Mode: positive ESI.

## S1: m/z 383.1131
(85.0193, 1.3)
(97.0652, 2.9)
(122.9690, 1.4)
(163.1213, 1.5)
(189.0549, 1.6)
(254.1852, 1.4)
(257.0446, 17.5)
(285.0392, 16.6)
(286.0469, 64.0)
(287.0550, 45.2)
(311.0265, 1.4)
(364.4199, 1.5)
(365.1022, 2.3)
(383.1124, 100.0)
C21H19O7+; most likely C21H18O7 as [M+H]+. No structure assigned. tR 5.0 min.
Peak assignments: 97.0652 C6H9O+; 257.0446 C14H9O5+; 285.0392 C15H9O6+; 286.0469 C15H10O6+•; 287.0550 C15H11O6+; 383.1124 C21H19O7+ (precursor)

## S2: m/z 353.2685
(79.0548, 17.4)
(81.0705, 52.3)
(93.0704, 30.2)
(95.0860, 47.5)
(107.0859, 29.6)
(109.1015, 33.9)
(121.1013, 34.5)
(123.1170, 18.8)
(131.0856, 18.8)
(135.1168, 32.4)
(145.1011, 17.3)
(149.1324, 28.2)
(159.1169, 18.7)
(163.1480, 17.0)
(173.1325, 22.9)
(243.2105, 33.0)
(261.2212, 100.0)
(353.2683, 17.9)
Ion formula C21H37O4+; adduct and structure open. tR 5.2 min.
Peak assignments: 79.0548 C6H7+; 81.0705 C6H9+; 93.0704 C7H9+; 95.0860 C7H11+; 107.0859 C8H11+; 109.1015 C8H13+; 121.1013 C9H13+; 123.1170 C9H15+; 131.0856 C10H11+; 135.1168 C10H15+; 145.1011 C11H13+; 149.1324 C11H17+; 159.1169 C12H15+; 163.1480 C12H19+; 173.1325 C13H17+; 243.2105 C18H27+; 261.2212 C18H29O+; 353.2683 C21H37O4+ (precursor)

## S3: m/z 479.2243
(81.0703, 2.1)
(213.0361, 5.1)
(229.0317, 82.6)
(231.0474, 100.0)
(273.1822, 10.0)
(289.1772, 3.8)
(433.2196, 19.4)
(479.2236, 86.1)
C23H36NaO9+; most likely C23H36O9 as [M+Na]+. No structure assigned. tR 5.0 min.
Peak assignments: 229.0317 C7H10NaO7+; 231.0474 C7H12NaO7+; 273.1822 C16H26NaO2+; 433.2196 C22H34NaO7+; 479.2236 C23H36NaO9+ (precursor)

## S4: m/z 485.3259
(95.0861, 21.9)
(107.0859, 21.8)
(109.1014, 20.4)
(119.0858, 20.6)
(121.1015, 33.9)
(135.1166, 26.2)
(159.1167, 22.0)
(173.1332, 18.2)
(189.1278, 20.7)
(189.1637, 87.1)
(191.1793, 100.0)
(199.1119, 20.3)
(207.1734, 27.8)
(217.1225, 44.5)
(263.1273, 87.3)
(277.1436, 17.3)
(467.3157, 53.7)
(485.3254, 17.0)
Ion formula C30H45O5+; adduct and structure open. tR 5.0 min.
Peak assignments: 95.0861 C7H11+; 107.0859 C8H11+; 109.1014 C8H13+; 119.0858 C9H11+; 121.1015 C9H13+; 135.1166 C10H15+; 159.1167 C12H15+; 173.1332 C13H17+; 189.1278 C13H17O+; 189.1637 C14H21+; 191.1793 C14H23+; 199.1119 C14H15O+; 217.1225 C14H17O2+; 263.1273 C15H19O4+; 277.1436 C16H21O4+; 467.3157 C30H43O4+; 485.3254 C30H45O5+ (precursor)

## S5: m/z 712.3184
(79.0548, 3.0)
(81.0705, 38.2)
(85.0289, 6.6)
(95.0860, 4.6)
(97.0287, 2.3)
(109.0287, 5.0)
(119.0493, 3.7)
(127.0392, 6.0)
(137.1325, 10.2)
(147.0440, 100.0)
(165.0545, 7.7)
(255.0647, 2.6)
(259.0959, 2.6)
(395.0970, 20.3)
C34H50NO15+; most likely C34H46O15 as [M+NH4]+. No structure assigned. tR 4.6 min.
Peak assignments: 81.0705 C6H9+; 85.0289 C4H5O2+; 95.0860 C7H11+; 109.0287 C6H5O2+; 127.0392 C6H7O3+; 137.1325 C10H17+; 147.0440 C9H7O2+; 165.0545 C9H9O3+; 395.0970 C18H19O10+

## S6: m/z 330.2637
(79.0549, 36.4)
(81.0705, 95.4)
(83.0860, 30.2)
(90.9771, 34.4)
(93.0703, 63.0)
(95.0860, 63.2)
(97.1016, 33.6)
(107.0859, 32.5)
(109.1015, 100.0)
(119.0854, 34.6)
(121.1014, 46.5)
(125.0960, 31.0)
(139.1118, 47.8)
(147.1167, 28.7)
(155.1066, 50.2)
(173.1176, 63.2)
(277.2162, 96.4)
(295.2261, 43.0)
C18H36NO4+; most likely C18H32O4 as [M+NH4]+. No structure assigned. tR 5.4 min.
Peak assignments: 79.0549 C6H7+; 81.0705 C6H9+; 83.0860 C6H11+; 93.0703 C7H9+; 95.0860 C7H11+; 97.1016 C7H13+; 107.0859 C8H11+; 109.1015 C8H13+; 119.0854 C9H11+; 121.1014 C9H13+; 125.0960 C8H13O+; 139.1118 C9H15O+; 147.1167 C11H15+; 155.1066 C9H15O2+; 173.1176 C9H17O3+; 277.2162 C18H29O2+

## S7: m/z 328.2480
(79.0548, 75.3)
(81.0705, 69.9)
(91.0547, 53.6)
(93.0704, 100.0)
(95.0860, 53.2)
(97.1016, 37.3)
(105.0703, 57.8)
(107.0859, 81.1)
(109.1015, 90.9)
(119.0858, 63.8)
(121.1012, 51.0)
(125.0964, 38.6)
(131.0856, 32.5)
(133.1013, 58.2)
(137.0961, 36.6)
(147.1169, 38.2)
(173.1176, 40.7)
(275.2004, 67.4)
Ion formula C18H34NO4+; adduct and structure open. tR 5.1 min.
Peak assignments: 79.0548 C6H7+; 81.0705 C6H9+; 91.0547 C7H7+; 93.0704 C7H9+; 95.0860 C7H11+; 97.1016 C7H13+; 105.0703 C8H9+; 107.0859 C8H11+; 109.1015 C8H13+; 119.0858 C9H11+; 121.1012 C9H13+; 125.0964 C8H13O+; 131.0856 C10H11+; 133.1013 C10H13+; 137.0961 C9H13O+; 147.1169 C11H15+; 173.1176 C9H17O3+; 275.2004 C18H27O2+

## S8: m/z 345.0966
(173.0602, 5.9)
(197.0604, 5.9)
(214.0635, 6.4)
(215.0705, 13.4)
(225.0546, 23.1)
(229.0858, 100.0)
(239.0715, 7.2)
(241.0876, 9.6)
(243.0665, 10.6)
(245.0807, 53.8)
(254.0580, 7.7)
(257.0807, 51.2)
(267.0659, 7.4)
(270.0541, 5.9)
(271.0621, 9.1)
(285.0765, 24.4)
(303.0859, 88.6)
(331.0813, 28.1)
C18H17O7+; most likely C18H16O7 as [M+H]+. No structure assigned. tR 4.9 min.
Peak assignments: 173.0602 C11H9O2+; 197.0604 C13H9O2+; 215.0705 C13H11O3+; 225.0546 C14H9O3+; 229.0858 C14H13O3+; 239.0715 C15H11O3+; 243.0665 C14H11O4+; 245.0807 C14H13O4+; 257.0807 C15H13O4+; 267.0659 C16H11O4+; 285.0765 C16H13O5+; 303.0859 C16H15O6+; 331.0813 C17H15O7+
Structure candidates for C18H16O7 [M+H]+, most likely first: Trypacidin, COC(=O)C1=CC(=O)C=C(OC)C12Oc1cc(C)cc(OC)c1C2=O (0.10); COC(=O)C12Oc3cc(C)cc(O)c3C(=O)C1=CC=CC2OC(C)=O (0.05); COC(=O)c1c(O)cc2c(c1C)Oc1cc(OC)cc(C)c1C(=O)O2 (in silico) (0.03); none of these (0.82)

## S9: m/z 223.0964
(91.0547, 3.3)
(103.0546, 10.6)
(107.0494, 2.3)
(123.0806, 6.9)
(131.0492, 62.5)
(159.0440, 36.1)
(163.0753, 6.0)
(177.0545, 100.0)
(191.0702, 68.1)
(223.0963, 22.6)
C12H15O4+; most likely C12H14O4 as [M+H]+. No structure assigned. tR 4.7 min.
Peak assignments: 103.0546 C8H7+; 123.0806 C8H11O+; 131.0492 C9H7O+; 159.0440 C10H7O2+; 163.0753 C10H11O2+; 177.0545 C10H9O3+; 191.0702 C11H11O3+; 223.0963 C12H15O4+ (precursor)
Structure candidates for C12H14O4 [M+H]+, most likely first: dimethyl 2-benzylpropanedioate, COC(=O)C(Cc1ccccc1)C(=O)OC (0.06); dimethyl 3,3a,6,6a-tetrahydropentalene-1,4-dicarboxylate, COC(=O)C1=CCC2C(C(=O)OC)=CCC12 (0.04); none of these (0.90)

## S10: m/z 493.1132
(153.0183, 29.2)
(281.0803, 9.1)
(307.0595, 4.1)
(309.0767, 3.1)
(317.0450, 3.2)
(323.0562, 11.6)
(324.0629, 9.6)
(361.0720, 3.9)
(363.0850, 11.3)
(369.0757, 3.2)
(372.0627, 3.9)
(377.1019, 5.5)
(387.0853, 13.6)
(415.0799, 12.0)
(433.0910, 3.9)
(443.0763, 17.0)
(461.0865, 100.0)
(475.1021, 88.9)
C26H21O10+; most likely C26H20O10 as [M+H]+. No structure assigned. tR 4.6 min.
Peak assignments: 153.0183 C7H5O4+; 281.0803 C17H13O4+; 323.0562 C18H11O6+; 377.1019 C22H17O6+; 443.0763 C25H15O8+; 461.0865 C25H17O9+; 475.1021 C26H19O9+

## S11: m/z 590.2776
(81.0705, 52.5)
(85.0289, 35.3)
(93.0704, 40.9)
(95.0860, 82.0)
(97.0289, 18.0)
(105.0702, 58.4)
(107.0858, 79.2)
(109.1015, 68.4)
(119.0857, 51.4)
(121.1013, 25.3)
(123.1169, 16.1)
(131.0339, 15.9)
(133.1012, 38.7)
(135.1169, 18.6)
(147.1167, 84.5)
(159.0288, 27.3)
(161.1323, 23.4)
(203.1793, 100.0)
C27H44NO13+; most likely C27H40O13 as [M+NH4]+. No structure assigned. tR 4.4 min.
Peak assignments: 81.0705 C6H9+; 85.0289 C4H5O2+; 93.0704 C7H9+; 95.0860 C7H11+; 97.0289 C5H5O2+; 105.0702 C8H9+; 107.0858 C8H11+; 109.1015 C8H13+; 119.0857 C9H11+; 121.1013 C9H13+; 123.1169 C9H15+; 131.0339 C5H7O4+; 133.1012 C10H13+; 135.1169 C10H15+; 147.1167 C11H15+; 159.0288 C6H7O5+; 161.1323 C12H17+; 203.1793 C15H23+

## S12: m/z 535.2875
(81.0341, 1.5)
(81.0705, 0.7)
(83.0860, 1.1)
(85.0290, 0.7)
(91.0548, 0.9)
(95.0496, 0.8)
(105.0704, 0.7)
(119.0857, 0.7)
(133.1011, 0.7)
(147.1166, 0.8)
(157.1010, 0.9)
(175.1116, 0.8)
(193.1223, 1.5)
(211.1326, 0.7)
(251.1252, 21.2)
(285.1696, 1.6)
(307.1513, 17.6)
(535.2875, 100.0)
C27H44NaO9+; most likely C27H44O9 as [M+Na]+. No structure assigned. tR 4.7 min.
Peak assignments: 81.0341 C5H5O+; 83.0860 C6H11+; 91.0548 C7H7+; 157.1010 C12H13+; 193.1223 C12H17O2+; 251.1252 C12H20NaO4+; 285.1696 C15H25O5+; 307.1513 C15H24NaO5+; 535.2875 C27H44NaO9+ (precursor)

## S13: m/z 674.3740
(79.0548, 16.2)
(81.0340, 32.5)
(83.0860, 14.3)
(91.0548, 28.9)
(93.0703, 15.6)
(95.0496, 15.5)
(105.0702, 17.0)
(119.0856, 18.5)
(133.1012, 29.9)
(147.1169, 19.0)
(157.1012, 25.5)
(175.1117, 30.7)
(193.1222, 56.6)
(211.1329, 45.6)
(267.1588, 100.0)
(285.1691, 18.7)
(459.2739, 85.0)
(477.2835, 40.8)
C33H56NO13+; most likely C33H52O13 as [M+NH4]+. No structure assigned. tR 4.6 min.
Peak assignments: 79.0548 C6H7+; 81.0340 C5H5O+; 83.0860 C6H11+; 91.0548 C7H7+; 93.0703 C7H9+; 95.0496 C6H7O+; 105.0702 C8H9+; 119.0856 C9H11+; 133.1012 C10H13+; 147.1169 C11H15+; 157.1012 C12H13+; 175.1117 C12H15O+; 193.1222 C12H17O2+; 211.1329 C12H19O3+; 267.1588 C15H23O4+

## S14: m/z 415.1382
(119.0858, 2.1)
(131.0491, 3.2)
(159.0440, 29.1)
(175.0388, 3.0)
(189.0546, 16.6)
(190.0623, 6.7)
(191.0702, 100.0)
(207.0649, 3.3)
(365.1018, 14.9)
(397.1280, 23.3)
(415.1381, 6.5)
Ion formula C22H23O8+; adduct and structure open. tR 4.4 min.
Peak assignments: 159.0440 C10H7O2+; 189.0546 C11H9O3+; 191.0702 C11H11O3+; 365.1018 C21H17O6+; 397.1280 C22H21O7+; 415.1381 C22H23O8+ (precursor)

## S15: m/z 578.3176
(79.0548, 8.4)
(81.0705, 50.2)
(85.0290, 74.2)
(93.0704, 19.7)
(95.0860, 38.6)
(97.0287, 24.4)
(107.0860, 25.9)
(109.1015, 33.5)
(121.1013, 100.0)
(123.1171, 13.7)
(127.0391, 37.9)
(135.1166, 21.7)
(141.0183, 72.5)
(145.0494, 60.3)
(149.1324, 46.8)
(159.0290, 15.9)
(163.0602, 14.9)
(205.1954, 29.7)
C27H48NO12+; most likely C27H44O12 as [M+NH4]+. No structure assigned. tR 4.5 min.
Peak assignments: 79.0548 C6H7+; 81.0705 C6H9+; 85.0290 C4H5O2+; 93.0704 C7H9+; 95.0860 C7H11+; 97.0287 C5H5O2+; 107.0860 C8H11+; 109.1015 C8H13+; 121.1013 C9H13+; 123.1171 C9H15+; 127.0391 C6H7O3+; 135.1166 C10H15+; 141.0183 C6H5O4+; 145.0494 C6H9O4+; 149.1324 C11H17+; 159.0290 C6H7O5+; 163.0602 C6H11O5+; 205.1954 C15H25+

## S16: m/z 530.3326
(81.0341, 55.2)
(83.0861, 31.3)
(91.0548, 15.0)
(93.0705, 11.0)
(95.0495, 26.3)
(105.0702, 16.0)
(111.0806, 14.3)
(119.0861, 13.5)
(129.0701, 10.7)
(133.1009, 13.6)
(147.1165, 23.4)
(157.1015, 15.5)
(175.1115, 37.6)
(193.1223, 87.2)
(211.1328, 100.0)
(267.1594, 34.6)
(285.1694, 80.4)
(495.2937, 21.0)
C27H48NO9+; most likely C27H44O9 as [M+NH4]+. No structure assigned. tR 4.7 min.
Peak assignments: 81.0341 C5H5O+; 83.0861 C6H11+; 91.0548 C7H7+; 93.0705 C7H9+; 95.0495 C6H7O+; 105.0702 C8H9+; 111.0806 C7H11O+; 119.0861 C9H11+; 129.0701 C10H9+; 133.1009 C10H13+; 147.1165 C11H15+; 157.1015 C12H13+; 175.1115 C12H15O+; 193.1223 C12H17O2+; 211.1328 C12H19O3+; 267.1594 C15H23O4+; 285.1694 C15H25O5+

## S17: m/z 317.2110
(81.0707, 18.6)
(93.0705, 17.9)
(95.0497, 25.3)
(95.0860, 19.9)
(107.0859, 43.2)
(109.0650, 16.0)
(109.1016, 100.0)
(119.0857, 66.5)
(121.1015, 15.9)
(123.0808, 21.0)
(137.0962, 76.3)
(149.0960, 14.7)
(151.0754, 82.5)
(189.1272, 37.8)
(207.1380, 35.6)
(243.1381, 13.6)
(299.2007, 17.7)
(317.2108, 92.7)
C20H29O3+; most likely C20H28O3 as [M+H]+. No structure assigned. tR 5.2 min.
Peak assignments: 81.0707 C6H9+; 93.0705 C7H9+; 95.0497 C6H7O+; 95.0860 C7H11+; 107.0859 C8H11+; 109.0650 C7H9O+; 109.1016 C8H13+; 119.0857 C9H11+; 121.1015 C9H13+; 123.0808 C8H11O+; 137.0962 C9H13O+; 149.0960 C10H13O+; 151.0754 C9H11O2+; 189.1272 C13H17O+; 207.1380 C13H19O2+; 243.1381 C16H19O2+; 299.2007 C20H27O2+; 317.2108 C20H29O3+ (precursor)
Structure candidates for C20H28O3 [M+H]+, most likely first: hydroxyretinoate, CC(C=CC1=C(C)C(O)CCC1(C)C)=CC=CC(C)=CC(=O)O (0.18); CC(C=CC1=C(C)C(=O)C(O)CC1(C)C)=CC=CC(C)=CCO (0.07); CC(C=CC=C(C)C=CC(=O)C1(C)CC(O)CC1(C)C)=CC=O (0.05); CC(C=CC=C(C)C=CC12OC1(C)CC(O)CC2(C)C)=CC=O (in silico) (0.03); none of these (0.67)

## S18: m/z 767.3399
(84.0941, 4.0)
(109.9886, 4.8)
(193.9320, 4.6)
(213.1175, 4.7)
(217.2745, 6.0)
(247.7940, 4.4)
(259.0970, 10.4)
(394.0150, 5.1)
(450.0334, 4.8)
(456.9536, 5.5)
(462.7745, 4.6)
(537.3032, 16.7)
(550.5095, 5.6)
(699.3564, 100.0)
No annotation. tR 5.1 min.

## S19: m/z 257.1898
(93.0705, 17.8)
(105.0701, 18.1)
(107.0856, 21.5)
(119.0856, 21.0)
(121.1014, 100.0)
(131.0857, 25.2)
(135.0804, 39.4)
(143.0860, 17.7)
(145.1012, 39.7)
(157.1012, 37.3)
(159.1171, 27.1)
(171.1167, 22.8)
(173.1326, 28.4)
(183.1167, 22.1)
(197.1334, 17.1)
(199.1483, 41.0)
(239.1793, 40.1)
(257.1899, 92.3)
Ion formula C18H25O+; adduct and structure open. Likely class: Prenol lipids. tR 5.1 min.
Peak assignments: 93.0705 C7H9+; 105.0701 C8H9+; 107.0856 C8H11+; 119.0856 C9H11+; 121.1014 C9H13+; 131.0857 C10H11+; 135.0804 C9H11O+; 143.0860 C11H11+; 145.1012 C11H13+; 157.1012 C12H13+; 159.1171 C12H15+; 171.1167 C13H15+; 173.1326 C13H17+; 183.1167 C14H15+; 197.1334 C15H17+; 199.1483 C15H19+; 239.1793 C18H23+; 257.1899 C18H25O+ (precursor)

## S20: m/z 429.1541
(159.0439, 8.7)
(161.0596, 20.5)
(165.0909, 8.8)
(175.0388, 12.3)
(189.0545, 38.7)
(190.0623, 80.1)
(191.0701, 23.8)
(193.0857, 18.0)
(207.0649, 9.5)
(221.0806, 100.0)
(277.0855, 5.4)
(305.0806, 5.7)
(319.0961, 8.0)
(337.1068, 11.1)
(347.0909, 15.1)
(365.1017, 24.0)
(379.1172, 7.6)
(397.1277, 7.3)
C23H25O8+; most likely C23H24O8 as [M+H]+. No structure assigned. tR 4.7 min.
Peak assignments: 159.0439 C10H7O2+; 161.0596 C10H9O2+; 165.0909 C10H13O2+; 175.0388 C10H7O3+; 189.0545 C11H9O3+; 190.0623 C11H10O3+•; 191.0701 C11H11O3+; 193.0857 C11H13O3+; 207.0649 C11H11O4+; 221.0806 C12H13O4+; 277.0855 C18H13O3+; 319.0961 C20H15O4+; 337.1068 C20H17O5+; 347.0909 C21H15O5+; 365.1017 C21H17O6+; 379.1172 C22H19O6+; 397.1277 C22H21O7+
Structure candidates for C23H24O8 [M+H]+, most likely first: COC(=O)C=Cc1ccc(OCOc2ccc(C=CC(=O)OC)cc2OC)c(OC)c1 (0.18); COC(=O)C=Cc1cc(OC)c2c(c1)C(C(=O)OC)C(c1ccc(OC)c(OC)c1)O2 (0.07); none of these (0.75)

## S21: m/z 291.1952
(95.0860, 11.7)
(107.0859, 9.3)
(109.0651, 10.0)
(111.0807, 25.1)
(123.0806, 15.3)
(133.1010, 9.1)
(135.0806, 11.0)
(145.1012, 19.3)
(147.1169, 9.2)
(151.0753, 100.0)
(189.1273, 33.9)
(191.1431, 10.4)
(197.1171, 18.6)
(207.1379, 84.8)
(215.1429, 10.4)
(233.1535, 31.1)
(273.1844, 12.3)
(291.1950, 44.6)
Ion formula C18H27O3+; adduct and structure open. tR 4.7 min.
Peak assignments: 95.0860 C7H11+; 107.0859 C8H11+; 109.0651 C7H9O+; 111.0807 C7H11O+; 123.0806 C8H11O+; 133.1010 C10H13+; 135.0806 C9H11O+; 145.1012 C11H13+; 147.1169 C11H15+; 151.0753 C9H11O2+; 189.1273 C13H17O+; 191.1431 C13H19O+; 197.1171 C11H17O3+; 207.1379 C13H19O2+; 215.1429 C15H19O+; 233.1535 C15H21O2+; 273.1844 C18H25O2+; 291.1950 C18H27O3+ (precursor)

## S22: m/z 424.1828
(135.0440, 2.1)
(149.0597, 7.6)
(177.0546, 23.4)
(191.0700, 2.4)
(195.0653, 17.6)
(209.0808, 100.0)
C17H30NO11+; most likely C17H26O11 as [M+NH4]+. No structure assigned. Likely class: Prenol lipids. tR 5.0 min.
Peak assignments: 149.0597 C9H9O2+; 177.0546 C10H9O3+; 195.0653 C10H11O4+; 209.0808 C11H13O4+
Structure candidates for C17H26O11 [M+NH4]+, most likely first: Ipolamiide, COC(=O)C1=COC(OC2OC(CO)C(O)C(O)C2O)C2C(C)(O)CCC12O (0.29); 5,9-epi-penstemoside, COC(=O)C1=COC(OC2OC(CO)C(O)C(O)C2O)C2C(C)CC(O)C12O (0.06); Shanzhiside methyl ester, COC(=O)C1=COC(OC2OC(CO)C(O)C(O)C2O)C2C1C(O)CC2(C)O (0.06); none of these (0.59)

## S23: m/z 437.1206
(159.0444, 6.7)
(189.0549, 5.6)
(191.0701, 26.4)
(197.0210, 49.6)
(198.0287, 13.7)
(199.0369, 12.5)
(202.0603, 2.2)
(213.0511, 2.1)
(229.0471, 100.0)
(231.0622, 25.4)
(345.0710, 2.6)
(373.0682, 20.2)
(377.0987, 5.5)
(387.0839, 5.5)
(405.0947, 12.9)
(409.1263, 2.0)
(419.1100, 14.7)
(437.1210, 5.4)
C22H22NaO8+; most likely C22H22O8 as [M+Na]+. No structure assigned. tR 5.0 min.
Peak assignments: 159.0444 C10H7O2+; 189.0549 C11H9O3+; 191.0701 C11H11O3+; 197.0210 C10H6NaO3+; 198.0287 C10H7NaO3+•; 199.0369 C10H8NaO3+; 229.0471 C11H10NaO4+; 405.0947 C21H18NaO7+; 419.1100 C22H20NaO7+; 437.1210 C22H22NaO8+ (precursor)

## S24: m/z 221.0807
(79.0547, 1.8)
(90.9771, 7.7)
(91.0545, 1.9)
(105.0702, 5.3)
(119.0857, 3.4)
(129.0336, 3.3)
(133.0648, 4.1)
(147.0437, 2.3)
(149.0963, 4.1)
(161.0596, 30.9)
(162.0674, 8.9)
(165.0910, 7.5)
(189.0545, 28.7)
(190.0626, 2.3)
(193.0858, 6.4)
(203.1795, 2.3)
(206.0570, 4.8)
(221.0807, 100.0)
Ion formula C12H13O4+; adduct and structure open. tR 4.7 min.
Peak assignments: 79.0547 C6H7+; 91.0545 C7H7+; 105.0702 C8H9+; 119.0857 C9H11+; 129.0336 C9H5O+; 133.0648 C9H9O+; 147.0437 C9H7O2+; 149.0963 C10H13O+; 161.0596 C10H9O2+; 162.0674 C10H10O2+•; 165.0910 C10H13O2+; 189.0545 C11H9O3+; 193.0858 C11H13O3+; 206.0570 C11H10O4+•; 221.0807 C12H13O4+ (precursor)

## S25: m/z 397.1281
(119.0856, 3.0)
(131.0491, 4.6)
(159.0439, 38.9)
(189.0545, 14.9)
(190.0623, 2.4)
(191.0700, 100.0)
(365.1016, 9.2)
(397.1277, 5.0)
Ion formula C22H21O7+; adduct and structure open. tR 5.4 min.
Peak assignments: 131.0491 C9H7O+; 159.0439 C10H7O2+; 189.0545 C11H9O3+; 191.0700 C11H11O3+; 365.1016 C21H17O6+; 397.1277 C22H21O7+ (precursor)

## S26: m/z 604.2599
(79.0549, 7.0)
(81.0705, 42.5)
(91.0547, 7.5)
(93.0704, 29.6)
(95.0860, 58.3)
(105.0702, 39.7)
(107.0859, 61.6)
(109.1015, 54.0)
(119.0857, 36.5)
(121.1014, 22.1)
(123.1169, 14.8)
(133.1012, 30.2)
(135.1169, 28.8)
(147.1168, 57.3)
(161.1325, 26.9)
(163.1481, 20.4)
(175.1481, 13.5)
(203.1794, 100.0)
C27H42NO14+; most likely C27H38O14 as [M+NH4]+. No structure assigned. tR 4.6 min.
Peak assignments: 79.0549 C6H7+; 81.0705 C6H9+; 91.0547 C7H7+; 93.0704 C7H9+; 95.0860 C7H11+; 105.0702 C8H9+; 107.0859 C8H11+; 109.1015 C8H13+; 119.0857 C9H11+; 121.1014 C9H13+; 123.1169 C9H15+; 133.1012 C10H13+; 135.1169 C10H15+; 147.1168 C11H15+; 161.1325 C12H17+; 163.1481 C12H19+; 175.1481 C13H19+; 203.1794 C15H23+

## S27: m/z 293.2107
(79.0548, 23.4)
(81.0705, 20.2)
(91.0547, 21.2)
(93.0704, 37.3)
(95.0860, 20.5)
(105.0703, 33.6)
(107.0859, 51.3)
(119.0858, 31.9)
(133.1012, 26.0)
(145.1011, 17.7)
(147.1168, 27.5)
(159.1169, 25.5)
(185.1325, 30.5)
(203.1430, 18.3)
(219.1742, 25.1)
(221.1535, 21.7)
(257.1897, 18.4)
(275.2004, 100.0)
Ion formula C18H29O3+; adduct and structure open. tR 5.0 min.
Peak assignments: 79.0548 C6H7+; 81.0705 C6H9+; 91.0547 C7H7+; 93.0704 C7H9+; 95.0860 C7H11+; 105.0703 C8H9+; 107.0859 C8H11+; 119.0858 C9H11+; 133.1012 C10H13+; 145.1011 C11H13+; 147.1168 C11H15+; 159.1169 C12H15+; 203.1430 C14H19O+; 219.1742 C15H23O+; 221.1535 C14H21O2+; 257.1897 C18H25O+; 275.2004 C18H27O2+

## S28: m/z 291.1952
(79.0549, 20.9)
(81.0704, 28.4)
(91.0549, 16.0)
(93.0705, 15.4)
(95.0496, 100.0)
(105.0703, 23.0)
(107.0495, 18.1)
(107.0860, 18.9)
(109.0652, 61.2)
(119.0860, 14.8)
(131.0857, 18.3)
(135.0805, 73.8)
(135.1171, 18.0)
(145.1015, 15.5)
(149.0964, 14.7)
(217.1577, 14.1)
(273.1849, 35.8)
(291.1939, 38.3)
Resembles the [M+H]+ spectrum of 8-[3-oxo-2-[(E)-pent-2-enyl]cyclopenten-1-yl]octanoic acid (CCC=CCC1=C(CCCCCCCC(=O)O)CCC1=O, m/z 293.2111); the precursor differs by -H2. That gives C18H26O3 ([M+H]+). Treat the relationship as a lead only. tR 5.3 min.
Peak assignments: 79.0549 C6H7+; 81.0704 C6H9+; 91.0549 C7H7+; 93.0705 C7H9+; 95.0496 C6H7O+; 105.0703 C8H9+; 107.0495 C7H7O+; 107.0860 C8H11+; 109.0652 C7H9O+; 119.0860 C9H11+; 131.0857 C10H11+; 135.0805 C9H11O+; 135.1171 C10H15+; 145.1015 C11H13+; 149.0964 C10H13O+; 273.1849 C18H25O2+; 291.1939 C18H27O3+ (precursor)

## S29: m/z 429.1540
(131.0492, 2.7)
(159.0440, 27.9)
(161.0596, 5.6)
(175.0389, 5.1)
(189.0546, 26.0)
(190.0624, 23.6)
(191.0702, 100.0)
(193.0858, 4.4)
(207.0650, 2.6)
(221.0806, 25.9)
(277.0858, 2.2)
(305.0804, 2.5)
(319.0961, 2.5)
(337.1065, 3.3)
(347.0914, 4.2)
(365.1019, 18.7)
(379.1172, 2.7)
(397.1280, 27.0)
C23H25O8+; most likely C23H24O8 as [M+H]+. No structure assigned. tR 5.3 min.
Peak assignments: 159.0440 C10H7O2+; 161.0596 C10H9O2+; 175.0389 C10H7O3+; 189.0546 C11H9O3+; 190.0624 C11H10O3+•; 191.0702 C11H11O3+; 193.0858 C11H13O3+; 221.0806 C12H13O4+; 347.0914 C21H15O5+; 365.1019 C21H17O6+; 397.1280 C22H21O7+
Structure candidates for C23H24O8 [M+H]+, most likely first: COC(=O)C=Cc1ccc(OCOc2ccc(C=CC(=O)OC)cc2OC)c(OC)c1 (0.18); COC(=O)C=Cc1cc(OC)c2c(c1)C(C(=O)OC)C(c1ccc(OC)c(OC)c1)O2 (0.07); none of these (0.75)

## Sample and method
Species: Stachytarpheta cayennensis
Mass spectrometer: Q Exactive
Method: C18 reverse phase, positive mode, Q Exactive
Latitude and longitude as deposited: 21.62 N, 158.02 W
Material: plant
Extract: methanol-water (4:1)
Project: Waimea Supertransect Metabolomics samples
